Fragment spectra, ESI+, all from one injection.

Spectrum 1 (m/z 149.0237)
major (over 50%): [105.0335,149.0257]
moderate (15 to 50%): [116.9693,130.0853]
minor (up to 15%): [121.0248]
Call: The ion is C8H5O3+. Observed at 3.1 min.
Peaks:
- 105.0335 = C7H5O+ (CO2 lost)

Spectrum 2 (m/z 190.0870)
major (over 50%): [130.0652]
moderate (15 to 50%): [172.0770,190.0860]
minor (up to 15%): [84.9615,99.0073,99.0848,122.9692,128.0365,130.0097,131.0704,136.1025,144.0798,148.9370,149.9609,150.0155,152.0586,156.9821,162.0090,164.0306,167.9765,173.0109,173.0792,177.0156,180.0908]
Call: Ion C11H12NO2+, likely [M+H]+ of C11H11NO2; structure open. Observed at 3.4 min.
Peaks:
- 130.0652 = C9H8N+ (C2H4O2 lost)
- 144.0798 = C10H10N+ (CH2O2 lost)
- 172.0770 = C11H10NO+ (H2O lost)
- 190.0860 = C11H12NO2+ precursor
Ranked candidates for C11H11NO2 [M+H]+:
- Indole-3-propionic acid, O=C(O)CCc1c[nH]c2ccccc12: 0.36
- something else: 0.64

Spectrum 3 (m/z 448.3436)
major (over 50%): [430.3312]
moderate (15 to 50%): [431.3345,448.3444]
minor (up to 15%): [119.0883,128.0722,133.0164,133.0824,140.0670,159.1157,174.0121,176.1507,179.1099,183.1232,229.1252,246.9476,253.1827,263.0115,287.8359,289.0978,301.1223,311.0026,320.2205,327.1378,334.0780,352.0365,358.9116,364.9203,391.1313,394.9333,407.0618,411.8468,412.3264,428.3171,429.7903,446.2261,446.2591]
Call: The ion is C27H46NO4+. Observed at 3.6 min.
Peaks:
- 159.1157 = C12H15+
- 320.2205 = C19H30NO3+ (C8H16O lost)
- 430.3312 = C27H44NO3+ (H2O lost)
- 448.3444 = C27H46NO4+ precursor

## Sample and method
Sample origin: Homo sapiens
MS platform: impact
Material: feces
Clinical group: healthy
Extract: ethanol-water (9:1)
Method: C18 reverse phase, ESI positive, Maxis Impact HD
Time: day 18
Dataset: Malawi Legume Study
